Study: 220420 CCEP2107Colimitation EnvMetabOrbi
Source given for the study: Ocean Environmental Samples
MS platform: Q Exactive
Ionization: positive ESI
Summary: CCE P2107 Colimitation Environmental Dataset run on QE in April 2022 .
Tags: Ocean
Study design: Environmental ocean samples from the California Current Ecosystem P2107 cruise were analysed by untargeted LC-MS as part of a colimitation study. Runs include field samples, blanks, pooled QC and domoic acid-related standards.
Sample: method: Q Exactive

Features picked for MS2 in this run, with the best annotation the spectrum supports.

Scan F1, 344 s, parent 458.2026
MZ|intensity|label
83.0494|10|C5H7O+
89.0598|35|C4H9O2+
109.0650|9|C7H9O+
113.0597|10|C6H9O2+
115.0754|28|C6H11O2+
117.0547|100|C5H9O3+
127.0754|65|C7H11O2+
131.0704|12|C6H11O3+
133.0860|36|C6H13O3+
161.0810|12|C7H13O4+
215.1070|10|C14H15O2+
229.1226|9|C15H17O2+
243.1020|10|C15H15O3+
257.1175|12|
271.1332|12|
285.1124|13|
299.1283|15|C18H19O4+
303.1233|14|
317.1391|17|C18H21O5+
327.1230|14|C19H19O5+
331.1180|11|C18H19O6+
331.1546|12|C19H23O5+
345.1337|24|C19H21O6+
359.1495|14|C20H23O6+
363.1445|22|C19H23O7+
373.1282|14|C20H21O7+
377.1604|23|C20H25O7+
381.1553|10|C19H25O8+
387.1391|9|
391.1370|26|
395.1722|15|
405.1545|23|C21H25O8+
405.1937|11|
409.1486|16|C20H25O9+
423.1635|32|
441.1775|14|C21H29O10+
Assignment: Ion C21H32NO10+, likely [M+NH4]+ of C21H28O10; structure open.

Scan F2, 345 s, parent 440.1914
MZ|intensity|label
157.1014|19|C12H13+
215.1068|20|C14H15O2+
229.1226|20|C15H17O2+
239.1077|23|C16H15O2+
241.1225|26|C16H17O2+
253.1234|23|
255.1376|21|C17H19O2+
257.1176|24|C16H17O3+
267.1379|22|C18H19O2+
271.1329|20|C17H19O3+
281.1174|21|C18H17O3+
285.1123|28|
285.1484|21|C18H21O3+
299.1281|37|C18H19O4+
299.1643|23|C19H23O3+
313.1433|34|C19H21O4+
317.1382|27|C18H21O5+
327.1227|41|C19H19O5+
327.1596|30|C20H23O4+
331.1542|27|C19H23O5+
341.1384|30|C20H21O5+
341.1754|29|
345.1334|48|C19H21O6+
345.1703|23|C20H25O5+
359.1488|62|C20H23O6+
359.1865|32|
363.1440|26|C19H23O7+
369.1704|25|
373.1280|42|C20H21O7+
377.1597|51|C20H25O7+
387.1425|45|
387.1815|46|
391.1378|39|
405.1541|100|C21H25O8+
405.1931|60|
423.1608|70|
Assignment: Ion C21H30NO9+, likely [M+NH4]+ of C21H26O9; structure open.

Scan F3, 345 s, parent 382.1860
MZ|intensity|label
157.1015|14|C12H13+
171.1169|11|C13H15+
199.1119|14|C14H15O+
213.1277|14|C15H17O+
227.1073|17|
229.1224|13|C15H17O2+
241.1227|25|C16H17O2+
243.1381|12|C16H19O2+
245.1174|14|C15H17O3+
255.1381|22|C17H19O2+
257.1538|13|C17H21O2+
259.1333|20|C16H19O3+
269.1175|22|C17H17O3+
273.1127|13|C16H17O4+
273.1488|21|C17H21O3+
283.1332|23|C18H19O3+
287.1278|30|C17H19O4+
301.1075|11|C17H17O5+
301.1438|55|C18H21O4+
301.1793|13|
305.1387|19|C17H21O5+
315.1230|16|C18H19O5+
319.1179|13|C17H19O6+
319.1544|53|C18H23O5+
329.1384|46|C19H21O5+
329.1752|24|
333.1339|20|C18H21O6+
347.1119|17|
347.1489|100|C19H23O6+
347.1863|30|
350.1239|15|
350.1605|13|C18H24NO6+
365.1219|17|
365.1600|92|C19H25O7+
365.1971|14|
382.1870|24|C19H28NO7+ (precursor)
Assignment: Ion C19H28NO7+, likely [M+NH4]+ of C19H24O7; structure open.

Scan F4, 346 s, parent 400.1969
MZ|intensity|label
199.1118|18|C14H15O+
203.1068|18|C13H15O2+
215.1072|17|C14H15O2+
217.1225|21|C14H17O2+
227.1071|23|
231.1021|20|
231.1380|18|C15H19O2+
241.1228|25|C16H17O2+
245.1176|32|
259.1331|38|C16H19O3+
269.1174|19|C17H17O3+
273.1124|23|C16H17O4+
273.1487|25|C17H21O3+
277.1436|20|C16H21O4+
287.1280|49|C17H19O4+
291.1227|23|C16H19O5+
291.1591|19|C17H23O4+
301.1437|41|C18H21O4+
305.1019|18|C16H17O6+
305.1385|46|C17H21O5+
315.1230|22|C18H19O5+
319.1174|18|C17H19O6+
319.1542|57|C18H23O5+
323.1490|22|C17H23O6+
329.1380|21|C19H21O5+
329.1754|19|
333.1334|43|C18H21O6+
337.1275|20|C17H21O7+
337.1650|42|C18H25O6+
347.1487|62|C19H23O6+
347.1859|28|
351.1443|34|C18H23O7+
365.1218|27|
365.1597|100|C19H25O7+
365.1972|23|
383.1698|44|C19H27O8+
Assignment: Ion C19H30NO8+, likely [M+NH4]+ of C19H26O8; structure open.

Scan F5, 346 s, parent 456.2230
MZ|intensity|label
127.0755|48|C7H11O2+
155.0704|39|C8H11O3+
187.0965|60|C9H15O4+
229.1227|40|C15H17O2+
241.1228|40|C16H17O2+
255.1381|37|
269.1172|42|
283.1328|45|
287.1279|42|
297.1120|42|
297.1489|44|C19H21O3+
301.1436|49|
315.1226|55|
315.1593|49|C19H23O4+
325.1433|46|C20H21O4+
329.1387|54|C19H21O5+
343.1171|48|C19H19O6+
343.1543|63|C20H23O5+
347.1492|42|C19H23O6+
357.1700|50|C21H25O5+
361.1275|66|C19H21O7+
361.1653|55|C20H25O6+
371.1497|47|C21H23O6+
375.1434|64|C20H23O7+
375.1812|58|C21H27O6+
379.1380|37|C19H23O8+
389.1218|55|
389.1609|52|C21H25O7+
393.1541|60|C20H25O8+
403.1364|47|
403.1754|86|C22H27O7+
407.1251|51|
407.1817|36|
421.1473|95|
421.1870|100|C22H29O8+
439.1476|46|
Assignment: Ion C22H34NO9+, likely [M+NH4]+ of C22H30O9; structure open.

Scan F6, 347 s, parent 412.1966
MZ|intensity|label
157.1015|13|C12H13+
171.1167|14|C13H15+
211.1124|13|C15H15O+
215.1067|13|C14H15O2+
225.1276|13|C16H17O+
229.1224|19|C15H17O2+
239.1078|12|
243.1382|17|C16H19O2+
253.1231|18|C17H17O2+
257.1173|20|
257.1535|14|C17H21O2+
271.1331|28|C17H19O3+
281.1176|13|C18H17O3+
285.1125|15|C17H17O4+
285.1486|26|C18H21O3+
289.1436|21|C17H21O4+
299.1279|33|C18H19O4+
303.1231|15|C17H19O5+
303.1592|20|C18H23O4+
313.1436|28|C19H21O4+
317.1384|38|C18H21O5+
327.1226|16|C19H19O5+
331.1541|53|C19H23O5+
335.1492|24|C18H23O6+
341.1383|17|C20H21O5+
345.1334|31|C19H21O6+
349.1277|16|C18H21O7+
349.1651|37|C19H25O6+
359.1490|54|C20H23O6+
359.1866|17|
363.1446|25|C19H23O7+
377.1216|18|
377.1595|100|C20H25O7+
377.1976|15|
395.1311|14|
395.1707|62|C20H27O8+
Assignment: Ion C20H30NO8+, likely [M+NH4]+ of C20H26O8; structure open.

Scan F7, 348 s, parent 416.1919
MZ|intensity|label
81.0701|17|C6H9+
89.0598|100|C4H9O2+
109.0649|16|C7H9O+
133.0860|60|C6H13O3+
173.0961|17|C12H13O+
186.1278|71|C13H16N+
215.1072|23|C14H15O2+
219.1021|16|C13H15O3+
226.1595|31|C16H20N+
229.1222|19|
233.1172|18|C14H17O3+
243.1021|24|
247.1331|16|C15H19O3+
257.1176|21|C16H17O3+
261.1132|24|
275.1288|28|C16H19O4+
285.1130|20|C17H17O4+
289.1081|23|C16H17O5+
289.1443|19|C17H21O4+
293.1393|20|C16H21O5+
303.1238|41|C17H19O5+
307.1188|20|C16H19O6+
317.1396|23|C18H21O5+
321.1344|44|C17H21O6+
331.1187|30|C18H19O6+
331.1553|16|
335.1502|39|C18H23O6+
339.1444|24|C17H23O7+
349.1295|45|C18H21O7+
353.1611|33|C18H25O7+
363.1452|40|C19H23O7+
363.1823|21|
367.1405|35|
381.1557|62|C19H25O8+
381.1936|19|
399.1652|25|C19H27O9+
Assignment: Ion formula C19H30NO9+; adduct and structure open.

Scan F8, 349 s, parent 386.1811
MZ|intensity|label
145.1013|15|C11H13+
173.0960|17|C12H13O+
189.0910|15|C12H13O2+
203.1069|21|C13H15O2+
213.0913|16|
217.1227|22|C14H17O2+
219.1017|18|C13H15O3+
227.1071|22|C15H15O2+
231.1021|29|
231.1377|19|C15H19O2+
233.1174|16|C14H17O3+
245.1175|36|C15H17O3+
249.1126|18|C14H17O4+
259.0967|18|C15H15O4+
259.1331|25|C16H19O3+
263.1278|25|C15H19O4+
273.1123|41|C16H17O4+
273.1481|17|C17H21O3+
277.1073|18|C15H17O5+
277.1435|24|C16H21O4+
287.1279|26|C17H19O4+
287.1641|17|
291.1229|50|C16H19O5+
301.1071|20|C17H17O5+
305.1386|55|C17H21O5+
305.1746|20|
309.1333|26|C16H21O6+
319.1176|44|C17H19O6+
319.1541|16|
323.1490|48|C17H23O6+
333.1331|46|C18H21O6+
333.1701|30|
337.1282|40|C17H21O7+
351.1436|100|C18H23O7+
351.1811|30|
369.1536|50|
Assignment: Ion C18H28NO8+, likely [M+NH4]+ of C18H24O8; structure open.
